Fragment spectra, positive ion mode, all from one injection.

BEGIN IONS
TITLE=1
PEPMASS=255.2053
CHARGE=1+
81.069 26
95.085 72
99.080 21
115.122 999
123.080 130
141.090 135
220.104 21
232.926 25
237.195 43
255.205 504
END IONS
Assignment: Composition C14H27N2O2+; not identified further. RT = 305 s

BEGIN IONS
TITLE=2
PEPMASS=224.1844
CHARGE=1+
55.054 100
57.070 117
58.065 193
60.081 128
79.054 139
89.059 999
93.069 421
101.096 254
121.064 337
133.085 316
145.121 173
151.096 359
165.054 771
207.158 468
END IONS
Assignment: [M+NH4]+ of C10H22O4: Triethylene glycol monobutyl ether, CCCCOCCOCCOCCO. Likely class: Organooxygen compounds. RT = 309 s.
Possible structures for C10H22O4 [M+NH4]+ (probability): Triethylene glycol monobutyl ether, CCCCOCCOCCOCCO 95%; something else 5%

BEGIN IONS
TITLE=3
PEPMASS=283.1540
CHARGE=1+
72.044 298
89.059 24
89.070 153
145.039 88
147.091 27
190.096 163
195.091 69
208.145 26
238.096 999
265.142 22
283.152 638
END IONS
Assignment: Likely formula C16H18N4O ([M+H]+, ion C16H19N4O+). Likely class: Benzene and substituted derivatives. RT = 297 s.
Possible structures for C16H18N4O [M+H]+ (probability): CN(C)C(=O)NC(=Nc1ccccc1)Nc1ccccc1 (in silico) 19%; something else 81%

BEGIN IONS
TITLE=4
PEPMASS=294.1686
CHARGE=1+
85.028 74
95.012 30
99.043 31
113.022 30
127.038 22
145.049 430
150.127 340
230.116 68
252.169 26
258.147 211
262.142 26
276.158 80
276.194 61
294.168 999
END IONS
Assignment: Composition C16H24NO4+; not identified further. RT = 285 s

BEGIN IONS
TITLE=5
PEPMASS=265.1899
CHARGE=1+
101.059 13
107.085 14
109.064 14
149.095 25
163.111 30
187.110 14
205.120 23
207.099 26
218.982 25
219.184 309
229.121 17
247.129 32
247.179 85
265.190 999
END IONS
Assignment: Composition C15H25N2O2+; not identified further. RT = 303 s

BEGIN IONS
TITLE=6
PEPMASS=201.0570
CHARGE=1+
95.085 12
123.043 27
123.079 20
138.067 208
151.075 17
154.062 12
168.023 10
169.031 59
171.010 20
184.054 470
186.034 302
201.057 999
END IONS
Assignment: Likely formula C9H12O3S ([M+H]+, ion C9H13O3S+). RT = 292 s.
Possible structures for C9H12O3S [M+H]+ (probability): 1,4-dimethoxy-2-methylsulfinylbenzene, COc1ccc(OC)c(S(C)=O)c1 7%; 1,2-dimethoxy-4-methylsulfinylbenzene, COc1ccc(S(C)=O)cc1OC 6%; something else 87%

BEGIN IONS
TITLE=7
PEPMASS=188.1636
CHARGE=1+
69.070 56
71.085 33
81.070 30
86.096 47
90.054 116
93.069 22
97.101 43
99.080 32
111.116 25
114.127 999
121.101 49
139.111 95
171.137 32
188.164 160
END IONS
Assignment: Composition C10H22NO2+; not identified further. Likely class: Carboxylic acids and derivatives. RT = 311 s

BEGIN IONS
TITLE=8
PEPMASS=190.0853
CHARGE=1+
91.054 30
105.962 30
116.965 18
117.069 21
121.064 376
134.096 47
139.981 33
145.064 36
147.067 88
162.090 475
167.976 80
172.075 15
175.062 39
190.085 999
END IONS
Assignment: Composition C11H12NO2+; not identified further. RT = 288 s

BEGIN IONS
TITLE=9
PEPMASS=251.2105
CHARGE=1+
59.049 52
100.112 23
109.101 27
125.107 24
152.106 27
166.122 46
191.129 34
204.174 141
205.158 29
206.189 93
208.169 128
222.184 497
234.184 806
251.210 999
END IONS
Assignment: Composition C15H27N2O+; not identified further. RT = 296 s

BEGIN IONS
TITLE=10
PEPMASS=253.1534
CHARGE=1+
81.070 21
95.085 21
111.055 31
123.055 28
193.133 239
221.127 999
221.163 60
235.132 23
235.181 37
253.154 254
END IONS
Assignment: Likely formula C13H20N2O3 ([M+H]+, ion C13H21N2O3+). RT = 312 s

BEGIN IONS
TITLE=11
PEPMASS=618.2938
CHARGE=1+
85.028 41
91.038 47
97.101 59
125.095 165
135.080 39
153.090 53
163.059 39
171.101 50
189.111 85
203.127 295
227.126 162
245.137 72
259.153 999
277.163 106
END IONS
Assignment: Likely formula C25H44O16 ([M+NH4]+, ion C25H48NO16+). RT = 290 s

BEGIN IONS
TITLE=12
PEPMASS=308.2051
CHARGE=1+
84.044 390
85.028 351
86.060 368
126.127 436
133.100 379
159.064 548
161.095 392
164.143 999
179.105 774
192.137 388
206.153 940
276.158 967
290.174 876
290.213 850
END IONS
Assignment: Composition C14H30NO6+; not identified further. This ion alone may not settle the call. RT = 313 s

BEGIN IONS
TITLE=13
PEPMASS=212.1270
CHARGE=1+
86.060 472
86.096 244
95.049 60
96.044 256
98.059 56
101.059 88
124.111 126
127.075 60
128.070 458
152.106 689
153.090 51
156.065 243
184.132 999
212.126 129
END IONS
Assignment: Composition C11H18NO3+; not identified further. Likely class: Carboxylic acids and derivatives. RT = 290 s

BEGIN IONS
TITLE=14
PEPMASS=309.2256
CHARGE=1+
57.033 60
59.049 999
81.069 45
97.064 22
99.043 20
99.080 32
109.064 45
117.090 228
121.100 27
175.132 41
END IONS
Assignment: Likely formula C15H32O6 ([M+H]+, ion C15H33O6+). Likely class: Organooxygen compounds. RT = 317 s.
Possible structures for C15H32O6 [M+H]+ (probability): PPG (5), CC(O)COC(C)COC(C)COC(C)COC(C)CO 28%; CC(O)COCC(C)OC(C)COCC(C)OC(C)CO 8%; CC(O)COC(C)COCC(C)OCC(C)OCC(C)O 4%; OCCCOCCCOCCCOCCCOCCCO 3%; something else 57%

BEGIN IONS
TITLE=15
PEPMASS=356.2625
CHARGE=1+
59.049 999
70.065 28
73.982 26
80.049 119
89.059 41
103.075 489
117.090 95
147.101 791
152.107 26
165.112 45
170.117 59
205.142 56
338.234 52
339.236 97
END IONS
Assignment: Likely formula C16H34O7 ([M+NH4]+, ion C16H38NO7+). Likely class: Organooxygen compounds. RT = 308 s

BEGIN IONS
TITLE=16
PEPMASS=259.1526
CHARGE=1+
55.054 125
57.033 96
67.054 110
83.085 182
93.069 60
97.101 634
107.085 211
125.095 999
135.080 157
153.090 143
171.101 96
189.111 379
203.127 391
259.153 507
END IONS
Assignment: Level 3: related to the [M+H]+ ion of Diethyl 2-methyl-3-oxosuccinate, CCOC(=O)C(=O)C(C)C(=O)OCC, with +C4H8 (+56.0626 Da). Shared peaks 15, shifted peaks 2. That gives C13H22O5 ([M+H]+). Treat the relationship as a lead only. RT = 317 s

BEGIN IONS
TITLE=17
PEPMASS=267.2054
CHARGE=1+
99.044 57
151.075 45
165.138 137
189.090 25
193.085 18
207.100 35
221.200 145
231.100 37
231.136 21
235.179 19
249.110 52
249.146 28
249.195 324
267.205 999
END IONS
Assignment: Ion formula probably C15H27N2O2+. RT = 330 s

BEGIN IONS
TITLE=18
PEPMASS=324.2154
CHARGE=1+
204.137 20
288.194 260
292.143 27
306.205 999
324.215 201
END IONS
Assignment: Likely formula C18H29NO4 ([M+H]+, ion C18H30NO4+). RT = 334 s

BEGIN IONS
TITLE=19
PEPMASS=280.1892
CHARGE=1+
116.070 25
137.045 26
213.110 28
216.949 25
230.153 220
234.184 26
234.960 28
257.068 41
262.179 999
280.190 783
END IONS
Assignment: Likely formula C16H25NO3 ([M+H]+, ion C16H26NO3+). RT = 319 s

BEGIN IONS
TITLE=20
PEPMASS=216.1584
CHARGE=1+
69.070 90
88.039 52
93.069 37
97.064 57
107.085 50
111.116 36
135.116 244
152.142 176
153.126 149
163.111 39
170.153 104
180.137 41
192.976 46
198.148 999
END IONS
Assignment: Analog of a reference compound (CCCC(C)CC(CN)CC(=O)O); mass difference +27.9949, +CO. 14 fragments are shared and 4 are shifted. Ion C11H22NO3+, neutral C11H21NO3. The link is tentative. RT = 324 s

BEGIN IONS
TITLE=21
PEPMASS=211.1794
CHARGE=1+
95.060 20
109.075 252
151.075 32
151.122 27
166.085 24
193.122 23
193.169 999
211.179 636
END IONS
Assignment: Likely formula C12H22N2O ([M+H]+, ion C12H23N2O+). RT = 282 s

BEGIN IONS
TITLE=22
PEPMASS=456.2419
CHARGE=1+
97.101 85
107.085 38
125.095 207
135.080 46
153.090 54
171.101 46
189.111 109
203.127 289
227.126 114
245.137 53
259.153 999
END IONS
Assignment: Likely formula C19H34O11 ([M+NH4]+, ion C19H38NO11+). Likely class: Glycerolipids. RT = 304 s

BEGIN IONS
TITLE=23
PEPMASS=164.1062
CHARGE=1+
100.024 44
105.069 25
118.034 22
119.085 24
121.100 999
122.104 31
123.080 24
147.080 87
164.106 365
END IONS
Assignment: Composition C10H14NO+; not identified further. Likely class: Benzene and substituted derivatives. RT = 316 s

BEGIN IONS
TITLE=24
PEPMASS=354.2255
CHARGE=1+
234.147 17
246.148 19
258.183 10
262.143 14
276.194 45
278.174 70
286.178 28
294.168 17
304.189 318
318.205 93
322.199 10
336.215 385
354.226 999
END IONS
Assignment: Likely formula C19H31NO5 ([M+H]+, ion C19H32NO5+). RT = 318 s

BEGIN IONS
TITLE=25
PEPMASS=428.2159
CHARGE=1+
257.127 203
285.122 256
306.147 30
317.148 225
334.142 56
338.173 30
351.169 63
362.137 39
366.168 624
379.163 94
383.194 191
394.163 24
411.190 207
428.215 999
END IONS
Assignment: Composition C23H30N3O5+; not identified further. RT = 333 s

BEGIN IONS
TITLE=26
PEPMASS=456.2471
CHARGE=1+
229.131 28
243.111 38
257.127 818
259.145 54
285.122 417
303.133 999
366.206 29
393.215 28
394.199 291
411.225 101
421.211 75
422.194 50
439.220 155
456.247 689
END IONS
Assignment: Composition C25H34N3O5+; not identified further. RT = 331 s

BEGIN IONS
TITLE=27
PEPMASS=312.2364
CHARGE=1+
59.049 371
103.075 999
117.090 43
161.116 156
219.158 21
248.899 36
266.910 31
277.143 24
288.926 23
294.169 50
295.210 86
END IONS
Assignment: Likely formula C14H30O6 ([M+NH4]+, ion C14H34NO6+). Likely class: Organooxygen compounds. RT = 297 s

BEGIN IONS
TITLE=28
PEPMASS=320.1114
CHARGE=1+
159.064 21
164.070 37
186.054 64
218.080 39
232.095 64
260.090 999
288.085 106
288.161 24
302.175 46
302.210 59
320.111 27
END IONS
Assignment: Likely formula C16H17NO6 ([M+H]+, ion C16H18NO6+). RT = 302 s

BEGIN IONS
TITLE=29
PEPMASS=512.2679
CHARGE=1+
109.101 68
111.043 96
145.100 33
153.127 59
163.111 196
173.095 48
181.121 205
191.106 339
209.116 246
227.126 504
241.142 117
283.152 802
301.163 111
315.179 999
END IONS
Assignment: Likely formula C22H38O12 ([M+NH4]+, ion C22H42NO12+). RT = 323 s

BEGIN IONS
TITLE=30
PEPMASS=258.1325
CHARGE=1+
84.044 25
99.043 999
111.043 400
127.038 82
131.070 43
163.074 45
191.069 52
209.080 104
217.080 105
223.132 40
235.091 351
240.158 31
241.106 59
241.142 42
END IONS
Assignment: Likely formula C12H16O5 ([M+NH4]+, ion C12H20NO5+). RT = 305 s

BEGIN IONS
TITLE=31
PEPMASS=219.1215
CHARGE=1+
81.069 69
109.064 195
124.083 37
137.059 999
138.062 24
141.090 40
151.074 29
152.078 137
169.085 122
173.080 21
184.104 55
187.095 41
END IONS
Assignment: Likely formula C10H18O5 ([M+H]+, ion C10H19O5+). RT = 289 s

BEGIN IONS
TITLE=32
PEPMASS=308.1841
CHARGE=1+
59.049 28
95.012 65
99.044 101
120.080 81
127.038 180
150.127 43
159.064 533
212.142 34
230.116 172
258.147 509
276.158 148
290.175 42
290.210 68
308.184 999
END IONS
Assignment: Likely formula C17H25NO4 ([M+H]+, ion C17H26NO4+). RT = 329 s

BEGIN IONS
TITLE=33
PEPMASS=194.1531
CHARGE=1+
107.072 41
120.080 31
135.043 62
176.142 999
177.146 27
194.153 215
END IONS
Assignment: Likely formula C12H19NO ([M+H]+, ion C12H20NO+). RT = 281 s.
Possible structures for C12H19NO [M+H]+ (probability): Etafedrine, CCN(C)C(C)C(O)c1ccccc1 21%; 2-(methylamino)-1-(4-propan-2-ylphenyl)ethanol, CNCC(O)c1ccc(C(C)C)cc1 6%; 2-(butylamino)-1-phenylethanol, CCCCNCC(O)c1ccccc1 3%; something else 70%

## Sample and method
Source given for the study: environmental samples
Material: algae extract
Extract: PPL solid-phase extraction
Method: laboratory 30
Data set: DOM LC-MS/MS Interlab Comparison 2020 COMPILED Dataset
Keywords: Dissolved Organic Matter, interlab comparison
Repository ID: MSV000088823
